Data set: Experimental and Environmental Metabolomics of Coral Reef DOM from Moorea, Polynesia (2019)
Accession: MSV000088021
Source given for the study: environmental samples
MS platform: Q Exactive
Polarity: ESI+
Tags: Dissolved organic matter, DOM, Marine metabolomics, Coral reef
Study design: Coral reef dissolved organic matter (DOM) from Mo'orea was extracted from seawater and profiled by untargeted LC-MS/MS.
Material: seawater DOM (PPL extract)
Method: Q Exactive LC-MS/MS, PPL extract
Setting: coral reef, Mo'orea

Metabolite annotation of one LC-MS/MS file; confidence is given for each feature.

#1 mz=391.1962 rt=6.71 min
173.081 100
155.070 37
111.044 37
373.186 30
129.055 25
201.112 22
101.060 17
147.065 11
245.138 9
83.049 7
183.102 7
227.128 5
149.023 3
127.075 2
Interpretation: Ion C18H31O9+, likely [M+H]+ of C18H30O9; structure open.
Peak assignments: 373.186 = C18H29O8+ | 245.138 = C12H21O5+ | 227.128 = C12H19O4+ | 201.112 = C10H17O4+ | 183.102 = C10H15O3+ | 173.081 = C8H13O4+ | 155.070 = C8H11O3+ | 147.065 = C6H11O4+ | 111.044 = C6H7O2+ | 101.060 = C5H9O2+ | 83.049 = C5H7O+

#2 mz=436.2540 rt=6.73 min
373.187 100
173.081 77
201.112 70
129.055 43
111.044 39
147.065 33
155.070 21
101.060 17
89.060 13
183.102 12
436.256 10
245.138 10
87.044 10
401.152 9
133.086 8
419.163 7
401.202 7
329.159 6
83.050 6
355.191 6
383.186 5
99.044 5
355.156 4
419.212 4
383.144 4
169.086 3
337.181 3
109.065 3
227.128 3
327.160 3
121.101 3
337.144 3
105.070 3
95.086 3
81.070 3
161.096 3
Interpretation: Ion C20H38NO9+, likely [M+NH4]+ of C20H34O9; structure open.
Peak assignments: 436.256 = precursor | 373.187 = C18H29O8+ | 245.138 = C12H21O5+ | 201.112 = C10H17O4+ | 183.102 = C10H15O3+ | 173.081 = C8H13O4+ | 155.070 = C8H11O3+ | 147.065 = C6H11O4+ | 133.086 = C6H13O3+ | 111.044 = C6H7O2+ | 101.060 = C5H9O2+ | 99.044 = C5H7O2+ | 89.060 = C4H9O2+ | 87.044 = C4H7O2+ | 83.050 = C5H7O+

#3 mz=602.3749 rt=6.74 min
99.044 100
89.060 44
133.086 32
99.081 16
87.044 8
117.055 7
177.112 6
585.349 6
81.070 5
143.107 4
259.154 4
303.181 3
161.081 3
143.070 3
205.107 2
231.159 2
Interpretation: Ion C27H56NO13+, likely [M+NH4]+ of C27H52O13; structure open.
Peak assignments: 585.349 = C27H53O13+ | 177.112 = C8H17O4+ | 133.086 = C6H13O3+ | 117.055 = C5H9O3+ | 99.081 = C6H11O+ | 99.044 = C5H7O2+ | 89.060 = C4H9O2+ | 87.044 = C4H7O2+ | 81.070 = C6H9+

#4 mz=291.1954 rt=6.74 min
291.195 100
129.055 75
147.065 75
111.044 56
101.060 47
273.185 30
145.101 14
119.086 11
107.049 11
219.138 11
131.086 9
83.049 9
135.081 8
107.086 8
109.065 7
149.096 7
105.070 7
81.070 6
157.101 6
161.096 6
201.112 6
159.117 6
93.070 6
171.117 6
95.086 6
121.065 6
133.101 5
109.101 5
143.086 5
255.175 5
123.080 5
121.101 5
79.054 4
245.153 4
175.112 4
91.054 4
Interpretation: Ion formula C18H27O3+; adduct and structure open.
Peak assignments: 291.195 = precursor | 273.185 = C18H25O2+ | 255.175 = C18H23O+ | 245.153 = C16H21O2+ | 219.138 = C14H19O2+ | 175.112 = C12H15O+ | 171.117 = C13H15+ | 161.096 = C11H13O+ | 159.117 = C12H15+ | 157.101 = C12H13+ | 149.096 = C10H13O+ | 145.101 = C11H13+ | 143.086 = C11H11+ | 135.081 = C9H11O+ | 133.101 = C10H13+ | 131.086 = C10H11+ | 123.080 = C8H11O+ | 121.101 = C9H13+ | 121.065 = C8H9O+ | 119.086 = C9H11+ | 111.044 = C6H7O2+ | 109.101 = C8H13+ | 109.065 = C7H9O+ | 107.086 = C8H11+ | 107.049 = C7H7O+ | 105.070 = C8H9+ | 101.060 = C5H9O2+ | 95.086 = C7H11+ | 93.070 = C7H9+ | 91.054 = C7H7+ | 83.049 = C5H7O+ | 81.070 = C6H9+ | 79.054 = C6H7+

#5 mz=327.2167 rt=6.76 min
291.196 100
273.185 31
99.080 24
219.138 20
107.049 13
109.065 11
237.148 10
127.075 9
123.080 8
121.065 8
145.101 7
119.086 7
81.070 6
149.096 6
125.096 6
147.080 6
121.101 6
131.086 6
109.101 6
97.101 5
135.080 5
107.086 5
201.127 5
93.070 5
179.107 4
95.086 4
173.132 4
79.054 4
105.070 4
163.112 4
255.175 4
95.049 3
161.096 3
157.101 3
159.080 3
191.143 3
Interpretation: Ion C18H31O5+, likely [M+H]+ of C18H30O5; structure open.
Peak assignments: 291.196 = C18H27O3+ | 273.185 = C18H25O2+ | 179.107 = C11H15O2+ | 173.132 = C13H17+ | 149.096 = C10H13O+ | 147.080 = C10H11O+ | 145.101 = C11H13+ | 135.080 = C9H11O+ | 131.086 = C10H11+ | 127.075 = C7H11O2+ | 125.096 = C8H13O+ | 123.080 = C8H11O+ | 121.101 = C9H13+ | 121.065 = C8H9O+ | 119.086 = C9H11+ | 109.101 = C8H13+ | 109.065 = C7H9O+ | 107.086 = C8H11+ | 107.049 = C7H7O+ | 99.080 = C6H11O+ | 97.101 = C7H13+ | 95.086 = C7H11+ | 93.070 = C7H9+ | 81.070 = C6H9+ | 79.054 = C6H7+

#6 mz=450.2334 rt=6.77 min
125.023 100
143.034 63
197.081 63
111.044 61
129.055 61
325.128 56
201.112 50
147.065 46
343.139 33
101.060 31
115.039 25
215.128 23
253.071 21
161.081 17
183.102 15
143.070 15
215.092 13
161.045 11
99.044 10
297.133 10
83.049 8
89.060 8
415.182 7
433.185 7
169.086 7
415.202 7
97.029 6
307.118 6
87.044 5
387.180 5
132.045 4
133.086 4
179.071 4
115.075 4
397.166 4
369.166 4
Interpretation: Ion C20H36NO10+, likely [M+NH4]+ of C20H32O10; structure open.
Peak assignments: 215.128 = C11H19O4+ | 215.092 = C10H15O5+ | 201.112 = C10H17O4+ | 197.081 = C10H13O4+ | 183.102 = C10H15O3+ | 179.071 = C10H11O3+ | 169.086 = C9H13O3+ | 161.081 = C7H13O4+ | 161.045 = C6H9O5+ | 147.065 = C6H11O4+ | 143.070 = C7H11O3+ | 143.034 = C6H7O4+ | 133.086 = C6H13O3+ | 125.023 = C6H5O3+ | 115.039 = C5H7O3+ | 111.044 = C6H7O2+ | 101.060 = C5H9O2+ | 99.044 = C5H7O2+ | 97.029 = C5H5O2+ | 89.060 = C4H9O2+ | 87.044 = C4H7O2+ | 83.049 = C5H7O+

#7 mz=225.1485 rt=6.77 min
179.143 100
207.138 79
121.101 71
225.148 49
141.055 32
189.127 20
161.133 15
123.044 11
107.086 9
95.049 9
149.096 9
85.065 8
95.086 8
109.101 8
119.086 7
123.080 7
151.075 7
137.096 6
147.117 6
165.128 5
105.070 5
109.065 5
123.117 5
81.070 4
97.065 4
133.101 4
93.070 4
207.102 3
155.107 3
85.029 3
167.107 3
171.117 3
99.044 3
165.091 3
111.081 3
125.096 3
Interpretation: Ion C13H21O3+, likely [M+H]+ of C13H20O3; structure open.
Peak assignments: 225.148 = precursor | 207.138 = C13H19O2+ | 189.127 = C13H17O+ | 179.143 = C12H19O+ | 165.128 = C11H17O+ | 161.133 = C12H17+ | 151.075 = C9H11O2+ | 149.096 = C10H13O+ | 147.117 = C11H15+ | 141.055 = C7H9O3+ | 137.096 = C9H13O+ | 123.117 = C9H15+ | 123.080 = C8H11O+ | 123.044 = C7H7O2+ | 121.101 = C9H13+ | 119.086 = C9H11+ | 109.101 = C8H13+ | 109.065 = C7H9O+ | 107.086 = C8H11+ | 105.070 = C8H9+ | 97.065 = C6H9O+ | 95.086 = C7H11+ | 95.049 = C6H7O+ | 85.065 = C5H9O+ | 81.070 = C6H9+

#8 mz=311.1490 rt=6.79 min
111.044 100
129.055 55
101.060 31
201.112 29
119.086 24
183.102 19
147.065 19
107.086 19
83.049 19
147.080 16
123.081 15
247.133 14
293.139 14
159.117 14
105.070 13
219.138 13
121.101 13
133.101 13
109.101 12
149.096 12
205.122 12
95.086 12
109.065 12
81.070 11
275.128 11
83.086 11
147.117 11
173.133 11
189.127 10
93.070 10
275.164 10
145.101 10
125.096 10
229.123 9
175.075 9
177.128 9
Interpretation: Ion formula C16H23O6+; adduct and structure open.
Peak assignments: 293.139 = C16H21O5+ | 275.128 = C16H19O4+ | 247.133 = C15H19O3+ | 229.123 = C15H17O2+ | 219.138 = C14H19O2+ | 205.122 = C13H17O2+ | 201.112 = C10H17O4+ | 189.127 = C13H17O+ | 183.102 = C10H15O3+ | 177.128 = C12H17O+ | 175.075 = C11H11O2+ | 173.133 = C13H17+ | 159.117 = C12H15+ | 149.096 = C10H13O+ | 147.117 = C11H15+ | 147.080 = C10H11O+ | 147.065 = C6H11O4+ | 145.101 = C11H13+ | 133.101 = C10H13+ | 125.096 = C8H13O+ | 123.081 = C8H11O+ | 121.101 = C9H13+ | 119.086 = C9H11+ | 111.044 = C6H7O2+ | 109.101 = C8H13+ | 109.065 = C7H9O+ | 107.086 = C8H11+ | 105.070 = C8H9+ | 101.060 = C5H9O2+ | 95.086 = C7H11+ | 93.070 = C7H9+ | 83.086 = C6H11+ | 83.049 = C5H7O+ | 81.070 = C6H9+

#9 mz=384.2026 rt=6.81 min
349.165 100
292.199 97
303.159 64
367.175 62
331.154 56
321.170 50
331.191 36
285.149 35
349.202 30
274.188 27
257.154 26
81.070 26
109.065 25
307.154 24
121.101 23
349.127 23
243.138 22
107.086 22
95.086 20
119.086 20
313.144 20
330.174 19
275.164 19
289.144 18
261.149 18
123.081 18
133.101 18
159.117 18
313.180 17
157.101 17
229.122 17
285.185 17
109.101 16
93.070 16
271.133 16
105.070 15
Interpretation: Ion C19H30NO7+, likely [M+NH4]+ of C19H26O7; structure open.
Peak assignments: 367.175 = C19H27O7+ | 349.165 = C19H25O6+ | 331.154 = C19H23O5+ | 321.170 = C18H25O5+ | 313.144 = C19H21O4+ | 307.154 = C17H23O5+ | 303.159 = C18H23O4+ | 289.144 = C17H21O4+ | 285.149 = C18H21O3+ | 275.164 = C17H23O3+ | 271.133 = C17H19O3+ | 261.149 = C16H21O3+ | 257.154 = C17H21O2+ | 243.138 = C16H19O2+ | 159.117 = C12H15+ | 157.101 = C12H13+ | 133.101 = C10H13+ | 123.081 = C8H11O+ | 121.101 = C9H13+ | 119.086 = C9H11+ | 109.101 = C8H13+ | 109.065 = C7H9O+ | 107.086 = C8H11+ | 105.070 = C8H9+ | 95.086 = C7H11+ | 93.070 = C7H9+ | 81.070 = C6H9+

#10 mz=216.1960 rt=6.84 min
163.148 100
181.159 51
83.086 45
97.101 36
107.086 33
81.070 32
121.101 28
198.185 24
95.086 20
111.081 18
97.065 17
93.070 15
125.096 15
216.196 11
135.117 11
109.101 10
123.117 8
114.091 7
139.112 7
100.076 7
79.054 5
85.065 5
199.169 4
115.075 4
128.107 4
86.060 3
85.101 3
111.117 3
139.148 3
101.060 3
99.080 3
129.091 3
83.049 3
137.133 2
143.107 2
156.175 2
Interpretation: Ion formula C12H26NO2+; adduct and structure open.
Peak assignments: 216.196 = precursor | 199.169 = C12H23O2+ | 198.185 = C12H24NO+ | 181.159 = C12H21O+ | 163.148 = C12H19+ | 139.112 = C9H15O+ | 135.117 = C10H15+ | 123.117 = C9H15+ | 121.101 = C9H13+ | 115.075 = C6H11O2+ | 114.091 = C6H12NO+ | 111.081 = C7H11O+ | 109.101 = C8H13+ | 107.086 = C8H11+ | 100.076 = C5H10NO+ | 97.101 = C7H13+ | 97.065 = C6H9O+ | 95.086 = C7H11+ | 93.070 = C7H9+ | 85.065 = C5H9O+ | 83.086 = C6H11+ | 81.070 = C6H9+ | 79.054 = C6H7+

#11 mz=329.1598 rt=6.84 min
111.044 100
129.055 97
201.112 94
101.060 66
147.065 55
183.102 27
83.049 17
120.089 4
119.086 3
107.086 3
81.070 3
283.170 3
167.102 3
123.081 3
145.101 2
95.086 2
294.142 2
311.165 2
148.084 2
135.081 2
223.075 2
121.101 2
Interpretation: Ion formula C16H25O7+; adduct and structure open.
Peak assignments: 201.112 = C10H17O4+ | 183.102 = C10H15O3+ | 147.065 = C6H11O4+ | 111.044 = C6H7O2+ | 101.060 = C5H9O2+ | 83.049 = C5H7O+
Chance of each structure for C16H26O8 [M+H-H2O]+: 6-[4-(5-carboxypentanoyloxy)butoxy]-6-oxohexanoic acid, O=C(O)CCCCC(=O)OCCCCOC(=O)CCCCC(=O)O: 0.16 | 6-[3-(5-carboxypentanoyloxy)butoxy]-6-oxohexanoic acid, CC(CCOC(=O)CCCCC(=O)O)OC(=O)CCCCC(=O)O: 0.12 | CC(COC(=O)CCCCC(=O)O)COC(=O)CCCCC(=O)O: 0.12 | other: 0.60

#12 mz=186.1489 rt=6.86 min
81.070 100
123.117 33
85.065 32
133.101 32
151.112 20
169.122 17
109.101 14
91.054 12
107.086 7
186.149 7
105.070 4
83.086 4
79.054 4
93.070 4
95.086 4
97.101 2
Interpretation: Ion formula C10H20NO2+; adduct and structure open.
Peak assignments: 186.149 = precursor | 169.122 = C10H17O2+ | 151.112 = C10H15O+ | 133.101 = C10H13+ | 123.117 = C9H15+ | 109.101 = C8H13+ | 107.086 = C8H11+ | 105.070 = C8H9+ | 93.070 = C7H9+ | 91.054 = C7H7+ | 85.065 = C5H9O+ | 83.086 = C6H11+ | 81.070 = C6H9+ | 79.054 = C6H7+

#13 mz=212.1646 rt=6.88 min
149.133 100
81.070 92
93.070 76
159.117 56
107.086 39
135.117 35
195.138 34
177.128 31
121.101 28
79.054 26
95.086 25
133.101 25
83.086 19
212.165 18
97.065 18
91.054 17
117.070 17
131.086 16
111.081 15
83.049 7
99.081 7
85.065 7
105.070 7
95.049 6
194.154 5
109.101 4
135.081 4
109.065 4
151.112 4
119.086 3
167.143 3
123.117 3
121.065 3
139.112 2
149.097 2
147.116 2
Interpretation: Ion formula C12H22NO2+; adduct and structure open.
Peak assignments: 212.165 = precursor | 195.138 = C12H19O2+ | 194.154 = C12H20NO+ | 177.128 = C12H17O+ | 159.117 = C12H15+ | 149.133 = C11H17+ | 135.117 = C10H15+ | 133.101 = C10H13+ | 131.086 = C10H11+ | 121.101 = C9H13+ | 117.070 = C9H9+ | 111.081 = C7H11O+ | 109.101 = C8H13+ | 107.086 = C8H11+ | 105.070 = C8H9+ | 99.081 = C6H11O+ | 97.065 = C6H9O+ | 95.086 = C7H11+ | 95.049 = C6H7O+ | 93.070 = C7H9+ | 91.054 = C7H7+ | 85.065 = C5H9O+ | 83.086 = C6H11+ | 83.049 = C5H7O+ | 81.070 = C6H9+ | 79.054 = C6H7+

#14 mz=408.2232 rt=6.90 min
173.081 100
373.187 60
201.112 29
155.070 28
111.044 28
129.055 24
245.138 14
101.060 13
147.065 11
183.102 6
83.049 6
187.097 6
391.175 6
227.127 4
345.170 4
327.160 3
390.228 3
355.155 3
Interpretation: Ion C18H34NO9+, likely [M+NH4]+ of C18H30O9; structure open.
Peak assignments: 373.187 = C18H29O8+ | 245.138 = C12H21O5+ | 201.112 = C10H17O4+ | 187.097 = C9H15O4+ | 183.102 = C10H15O3+ | 173.081 = C8H13O4+ | 155.070 = C8H11O3+ | 147.065 = C6H11O4+ | 111.044 = C6H7O2+ | 101.060 = C5H9O2+ | 83.049 = C5H7O+
Chance of each structure for C18H30O9 [M+NH4]+: O=C(O)CCCCC(=O)OCCCCOC(=O)CCCCC(=O)OCCO (in silico): 0.13 | other: 0.87

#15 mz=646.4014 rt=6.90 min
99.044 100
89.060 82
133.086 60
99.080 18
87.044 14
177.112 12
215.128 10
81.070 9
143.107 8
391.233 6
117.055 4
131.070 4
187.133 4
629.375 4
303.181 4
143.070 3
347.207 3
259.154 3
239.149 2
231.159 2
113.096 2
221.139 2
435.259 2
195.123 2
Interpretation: Ion C29H60NO14+, likely [M+NH4]+ of C29H56O14; structure open.
Peak assignments: 215.128 = C11H19O4+ | 177.112 = C8H17O4+ | 143.107 = C8H15O2+ | 133.086 = C6H13O3+ | 131.070 = C6H11O3+ | 117.055 = C5H9O3+ | 99.080 = C6H11O+ | 99.044 = C5H7O2+ | 89.060 = C4H9O2+ | 87.044 = C4H7O2+ | 81.070 = C6H9+
Chance of each structure for C29H56O14 [M+NH4]+: C#CCOCCOCCOCCOCCOCCOCCOCCOCCOCCOCCOCCOCCOCCO: 0.21 | other: 0.79

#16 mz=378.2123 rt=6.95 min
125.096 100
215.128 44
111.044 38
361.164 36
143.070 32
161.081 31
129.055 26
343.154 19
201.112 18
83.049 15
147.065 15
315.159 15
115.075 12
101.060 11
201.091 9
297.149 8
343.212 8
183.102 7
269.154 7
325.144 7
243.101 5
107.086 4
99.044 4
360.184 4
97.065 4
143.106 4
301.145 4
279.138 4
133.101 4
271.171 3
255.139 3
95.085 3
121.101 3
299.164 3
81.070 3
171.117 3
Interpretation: Ion C17H32NO8+, likely [M+NH4]+ of C17H28O8; structure open. Class: Carboxylic acids and derivatives.
Peak assignments: 215.128 = C11H19O4+ | 201.112 = C10H17O4+ | 201.091 = C13H13O2+ | 183.102 = C10H15O3+ | 161.081 = C7H13O4+ | 147.065 = C6H11O4+ | 143.070 = C7H11O3+ | 125.096 = C8H13O+ | 115.075 = C6H11O2+ | 111.044 = C6H7O2+ | 107.086 = C8H11+ | 101.060 = C5H9O2+ | 99.044 = C5H7O2+ | 83.049 = C5H7O+

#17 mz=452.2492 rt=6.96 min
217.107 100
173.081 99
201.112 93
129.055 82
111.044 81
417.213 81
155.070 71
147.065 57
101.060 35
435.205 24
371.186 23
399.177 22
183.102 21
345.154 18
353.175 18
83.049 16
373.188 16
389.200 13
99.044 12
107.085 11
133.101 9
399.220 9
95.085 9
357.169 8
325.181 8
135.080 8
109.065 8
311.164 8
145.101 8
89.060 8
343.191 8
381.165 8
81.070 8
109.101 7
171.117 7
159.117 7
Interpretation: Ion C20H38NO10+, likely [M+NH4]+ of C20H34O10; structure open.
Peak assignments: 417.213 = C20H33O9+ | 217.107 = C10H17O5+ | 201.112 = C10H17O4+ | 183.102 = C10H15O3+ | 173.081 = C8H13O4+ | 171.117 = C13H15+ | 159.117 = C12H15+ | 155.070 = C8H11O3+ | 147.065 = C6H11O4+ | 145.101 = C11H13+ | 135.080 = C9H11O+ | 133.101 = C10H13+ | 111.044 = C6H7O2+ | 109.101 = C8H13+ | 109.065 = C7H9O+ | 107.085 = C8H11+ | 101.060 = C5H9O2+ | 99.044 = C5H7O2+ | 95.085 = C7H11+ | 89.060 = C4H9O2+ | 83.049 = C5H7O+ | 81.070 = C6H9+

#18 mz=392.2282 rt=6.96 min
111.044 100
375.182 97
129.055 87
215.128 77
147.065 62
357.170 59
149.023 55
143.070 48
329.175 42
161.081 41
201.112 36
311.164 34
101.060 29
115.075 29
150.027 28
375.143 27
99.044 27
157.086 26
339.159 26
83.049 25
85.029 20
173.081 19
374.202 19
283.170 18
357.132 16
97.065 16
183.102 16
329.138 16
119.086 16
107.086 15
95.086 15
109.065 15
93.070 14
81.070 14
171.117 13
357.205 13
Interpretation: Ion C18H34NO8+, likely [M+NH4]+ of C18H30O8; structure open.
Peak assignments: 215.128 = C11H19O4+ | 201.112 = C10H17O4+ | 183.102 = C10H15O3+ | 173.081 = C8H13O4+ | 171.117 = C13H15+ | 161.081 = C7H13O4+ | 157.086 = C8H13O3+ | 149.023 = C8H5O3+ | 147.065 = C6H11O4+ | 143.070 = C7H11O3+ | 119.086 = C9H11+ | 115.075 = C6H11O2+ | 111.044 = C6H7O2+ | 109.065 = C7H9O+ | 107.086 = C8H11+ | 101.060 = C5H9O2+ | 99.044 = C5H7O2+ | 97.065 = C6H9O+ | 95.086 = C7H11+ | 93.070 = C7H9+ | 85.029 = C4H5O2+ | 83.049 = C5H7O+ | 81.070 = C6H9+
